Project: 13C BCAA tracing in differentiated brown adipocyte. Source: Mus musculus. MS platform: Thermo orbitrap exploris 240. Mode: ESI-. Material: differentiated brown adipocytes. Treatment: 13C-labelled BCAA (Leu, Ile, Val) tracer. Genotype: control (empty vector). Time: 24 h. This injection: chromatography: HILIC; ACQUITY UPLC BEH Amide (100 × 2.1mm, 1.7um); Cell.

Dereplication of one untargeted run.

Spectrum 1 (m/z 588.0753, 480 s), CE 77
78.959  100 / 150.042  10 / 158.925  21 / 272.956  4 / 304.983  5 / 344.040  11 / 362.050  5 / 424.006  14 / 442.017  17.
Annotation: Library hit: GDP-L-fucose; C16H25N5O15P2; [M-H]-; O(C1OC(C)C(O)C(O)C1O)P(=O)(O)OP(=O)(O)OCC1OC(n2cnc3c(=O)nc(N)[nH]c32)C(O)C1O. Stereochemistry is not determined. Compound class: Nucleosides, nucleotides, and analogues / Purine nucleotides.
Peak formulas, by exact mass: m/z 78.959 O3P-; m/z 150.042 C5H4N5O-; m/z 304.983 C6H11O10P2-; m/z 362.050 C9H17NO12P-; m/z 442.017 C10H14N5O11P2- (C6H10O4 lost)

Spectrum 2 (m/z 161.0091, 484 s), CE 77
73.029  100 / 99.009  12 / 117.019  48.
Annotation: Likely formula C5H6O6 ([M-H]-, ion C5H5O6-). Estimated probability 0.98.
Peak formulas, by exact mass: m/z 73.029 C3H5O2- (C2O4 lost); m/z 99.009 C4H3O3- (CH2O3 lost); m/z 117.019 C4H5O4- (CO2 lost)
Possible structures for C5H6O6 [M-H]- (probability): ethane-1,1,2-tricarboxylic acid, O=C(O)CC(C(=O)O)C(=O)O, p=0.34; 2-hydroxy-3-oxopentanedioic acid, O=C(O)CC(=O)C(O)C(=O)O (in silico), p=0.03; something else, p=0.63

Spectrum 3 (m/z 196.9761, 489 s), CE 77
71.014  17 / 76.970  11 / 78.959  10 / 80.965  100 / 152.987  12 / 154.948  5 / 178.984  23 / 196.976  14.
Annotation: Likely formula C4H6O7S ([M-H]-, ion C4H5O7S-). Estimated probability 1.00.
Peak formulas, by exact mass: m/z 71.014 C3H3O2- (CH2O5S lost); m/z 76.970 CHO2S- (C3H4O5 lost); m/z 80.965 HO3S- (C4H4O4 lost); m/z 152.987 C3H5O5S- (CO2 lost); m/z 196.976 C4H5O7S- precursor
Possible structures for C4H6O7S [M-H]- (probability): Sulfosuccinic acid, O=C(O)CC(C(=O)O)S(=O)(=O)O, p=0.38; 2-(sulfomethyl)propanedioic acid, O=C(O)C(CS(=O)(=O)O)C(=O)O, p=0.09; 2-hydroxy-3-oxo-2-sulfobutanoic acid, CC(=O)C(O)(C(=O)O)S(=O)(=O)O, p=0.03; something else, p=0.50

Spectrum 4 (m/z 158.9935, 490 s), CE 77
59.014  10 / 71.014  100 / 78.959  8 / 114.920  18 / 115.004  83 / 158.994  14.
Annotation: The ion is C5H3O6-. Estimated probability 1.00.
Peak formulas, by exact mass: m/z 59.014 C2H3O2- (C3O4 lost); m/z 71.014 C3H3O2- (C2O4 lost); m/z 115.004 C4H3O4- (CO2 lost); m/z 158.994 C5H3O6- precursor

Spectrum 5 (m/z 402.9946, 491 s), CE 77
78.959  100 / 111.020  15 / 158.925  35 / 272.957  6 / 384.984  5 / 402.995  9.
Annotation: [M-H]- of Uridine 5'-diphosphate (C9H14N2O12P2); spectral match. O=c1ccn(C2OC(COP(=O)(O)OP(=O)(O)O)C(O)C2O)c(=O)[nH]1. Class: Nucleosides, nucleotides, and analogues > Pyrimidine nucleotides.
Peak formulas, by exact mass: m/z 78.959 O3P- metaphosphate; m/z 111.020 C4H3N2O2-; m/z 272.957 C5H7O9P2- (C4H6N2O3 lost); m/z 384.984 C9H11N2O11P2- (H2O lost); m/z 402.995 C9H13N2O12P2- precursor

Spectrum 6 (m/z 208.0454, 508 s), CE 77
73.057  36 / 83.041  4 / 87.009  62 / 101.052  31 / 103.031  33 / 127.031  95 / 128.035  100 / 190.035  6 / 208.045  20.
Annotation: Unassigned.

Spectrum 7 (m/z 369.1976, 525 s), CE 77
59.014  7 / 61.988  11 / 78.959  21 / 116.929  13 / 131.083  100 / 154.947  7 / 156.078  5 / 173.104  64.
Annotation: The ion is C12H26N8NaO4-. This ion alone may not settle the call. Estimated probability 0.94.
Peak formulas, by exact mass: m/z 59.014 C2H3O2-; m/z 131.083 C5H11N2O2-; m/z 156.078 C6H10N3O2-; m/z 173.104 C6H13N4O2- (C6H13N4NaO2 lost)

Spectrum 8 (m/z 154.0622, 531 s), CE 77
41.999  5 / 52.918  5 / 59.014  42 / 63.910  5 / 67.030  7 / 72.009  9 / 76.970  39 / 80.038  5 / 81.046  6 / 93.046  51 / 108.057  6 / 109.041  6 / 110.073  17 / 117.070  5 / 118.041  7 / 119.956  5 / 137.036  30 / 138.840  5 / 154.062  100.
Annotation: The ion is C6H8N3O2-. Likely class: Carboxylic acids and derivatives. Estimated probability 1.00.
Peak formulas, by exact mass: m/z 41.999 CNO- (C5H8N2O lost); m/z 59.014 C2H3O2- (C4H5N3 lost); m/z 67.030 C3H3N2- (C3H5NO2 lost); m/z 72.009 C2H2NO2- (C4H6N2 lost); m/z 80.038 C4H4N2-•; m/z 81.046 C4H5N2- (C2H3NO2 lost); m/z 93.046 C5H5N2- (CH3NO2 lost); m/z 108.057 C5H6N3- (CH2O2 lost); m/z 109.041 C5H5N2O- (CH3NO lost); m/z 110.073 C5H8N3- (CO2 lost); m/z 118.041 C6H4N3- (2 H2O lost); m/z 137.036 C6H5N2O2- (NH3 lost); m/z 154.062 C6H8N3O2- precursor

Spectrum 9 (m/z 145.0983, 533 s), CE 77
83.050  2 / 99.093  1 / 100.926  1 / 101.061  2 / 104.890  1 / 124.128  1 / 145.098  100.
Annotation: The ion is C6H13N2O2-. Estimated probability 1.00.
Peak formulas, by exact mass: m/z 83.050 C5H7O- (CH6N2O lost); m/z 99.093 C5H11N2- (CH2O2 lost); m/z 101.061 C5H9O2- (CH4N2 lost); m/z 145.098 C6H13N2O2- precursor

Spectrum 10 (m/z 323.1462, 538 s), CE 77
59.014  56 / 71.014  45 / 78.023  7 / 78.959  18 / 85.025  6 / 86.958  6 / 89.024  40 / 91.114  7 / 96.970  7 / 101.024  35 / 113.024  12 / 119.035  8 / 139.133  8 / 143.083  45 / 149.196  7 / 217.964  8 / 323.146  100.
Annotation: The ion is C12H23N2O8-. Estimated probability 0.99.
Peak formulas, by exact mass: m/z 59.014 C2H3O2-; m/z 71.014 C3H3O2-; m/z 78.023 C4H2N2-•; m/z 89.024 C3H5O3-; m/z 101.024 C4H5O3-; m/z 113.024 C5H5O3-; m/z 119.035 C4H7O4-; m/z 143.083 C6H11N2O2- (C6H12O6 lost); m/z 323.146 C12H23N2O8- precursor

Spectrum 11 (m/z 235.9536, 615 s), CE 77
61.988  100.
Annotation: No confident match or formula.

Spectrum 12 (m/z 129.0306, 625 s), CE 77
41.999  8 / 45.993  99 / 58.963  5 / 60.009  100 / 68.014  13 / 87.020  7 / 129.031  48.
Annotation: The ion is C4H5N2O3-. Estimated probability 0.99.
Peak formulas, by exact mass: m/z 41.999 CNO- (C3H5NO2 lost); m/z 60.009 CH2NO2- (C3H3NO lost); m/z 68.014 C3H2NO- (CH3NO2 lost); m/z 87.020 C2H3N2O2- (C2H2O lost); m/z 129.031 C4H5N2O3- precursor

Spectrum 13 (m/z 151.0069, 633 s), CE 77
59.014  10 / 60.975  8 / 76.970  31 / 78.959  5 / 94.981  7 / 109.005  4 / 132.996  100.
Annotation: The ion is C4H7O4S-. Estimated probability 0.97.
Peak formulas, by exact mass: m/z 59.014 C2H3O2- (C2H4O2S lost); m/z 60.975 CHOS- (C3H6O3 lost); m/z 76.970 CHO2S- (C3H6O2 lost); m/z 94.981 CH3O3S- (C3H4O lost); m/z 132.996 C4H5O3S- (H2O lost)

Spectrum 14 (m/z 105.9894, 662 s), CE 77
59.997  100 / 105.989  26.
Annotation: Unknown.

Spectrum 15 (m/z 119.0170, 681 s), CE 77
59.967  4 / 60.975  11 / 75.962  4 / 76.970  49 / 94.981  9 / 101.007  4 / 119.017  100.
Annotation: Ion formula probably C4H7O2S-. Likely class: Sulfonyls. Estimated probability 0.51.
Peak formulas, by exact mass: m/z 60.975 CHOS- (C3H6O lost); m/z 76.970 CHO2S- (C3H6 lost); m/z 101.007 C4H5OS- (H2O lost); m/z 119.017 C4H7O2S- precursor

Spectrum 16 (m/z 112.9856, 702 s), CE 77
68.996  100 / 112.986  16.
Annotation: The ion is C2F3O2-. Likely class: Carboxylic acids and derivatives. Possibly formed in the source. Estimated probability 1.00.
Peak formulas, by exact mass: m/z 68.996 CF3- (CO2 lost); m/z 112.986 C2F3O2- precursor

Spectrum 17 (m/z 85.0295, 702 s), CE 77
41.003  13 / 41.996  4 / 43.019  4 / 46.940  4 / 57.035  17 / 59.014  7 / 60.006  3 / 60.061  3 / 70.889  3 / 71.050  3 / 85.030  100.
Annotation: Likely formula C4H6O2 ([M-H]-, ion C4H5O2-). Estimated probability 0.93.
Peak formulas, by exact mass: m/z 41.003 C2HO- (C2H4O lost); m/z 43.019 C2H3O- (C2H2O lost); m/z 57.035 C3H5O- (CO lost); m/z 59.014 C2H3O2- (C2H2 lost); m/z 85.030 C4H5O2- precursor
Possible structures for C4H6O2 [M-H]- (probability): Methacrylic acid, C=C(C)C(=O)O, p=0.29; But-3-enoic acid, C=CCC(=O)O, p=0.08; buta-1,3-diene-2,3-diol, C=C(O)C(=C)O, p=0.08; Vinyl acetate, C=COC(C)=O, p=0.04; something else, p=0.51

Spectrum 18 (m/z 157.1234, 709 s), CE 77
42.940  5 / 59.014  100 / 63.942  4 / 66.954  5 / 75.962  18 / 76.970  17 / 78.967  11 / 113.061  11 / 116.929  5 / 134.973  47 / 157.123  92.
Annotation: Likely formula C9H18O2 ([M-H]-, ion C9H17O2-). Estimated probability 0.98.
Peak formulas, by exact mass: m/z 59.014 C2H3O2- (C7H14 lost); m/z 113.061 C6H9O2- (C3H8 lost); m/z 157.123 C9H17O2- precursor
Possible structures for C9H18O2 [M-H]- (probability): Heptyl acetate, CCCCCCCOC(C)=O, p=0.35; something else, p=0.65

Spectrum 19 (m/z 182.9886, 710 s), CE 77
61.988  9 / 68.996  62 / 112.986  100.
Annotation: The ion is C3HF6O2-. Likely class: Organooxygen compounds. Estimated probability 0.99.
Peak formulas, by exact mass: m/z 68.996 CF3- (C2HF3O2 lost); m/z 112.986 C2F3O2- (CHF3 lost)

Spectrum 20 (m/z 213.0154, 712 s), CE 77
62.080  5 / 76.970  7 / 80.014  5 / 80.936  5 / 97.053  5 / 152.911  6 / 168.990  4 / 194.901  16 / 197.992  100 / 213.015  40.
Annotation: The ion is C7H5N2O6-. Likely class: Phenols. Estimated probability 0.97.
Peak formulas, by exact mass: m/z 80.014 C4H2NO- (C3H3NO5 lost); m/z 213.015 C7H5N2O6- precursor
Possible structures for C7H6N2O6 [M-H]- (probability): 2-Methoxy-4,6-dinitrophenol, COc1cc([N+](=O)[O-])cc([N+](=O)[O-])c1O, p=0.10; 4-methoxy-2,6-dinitrophenol, COc1cc([N+](=O)[O-])c(O)c([N+](=O)[O-])c1, p=0.04; 3,5-dinitroguaiacol, COc1c(O)cc([N+](=O)[O-])cc1[N+](=O)[O-], p=0.04; 2-methoxy-3,4-dinitrophenol, COc1c(O)ccc([N+](=O)[O-])c1[N+](=O)[O-], p=0.03; something else, p=0.79
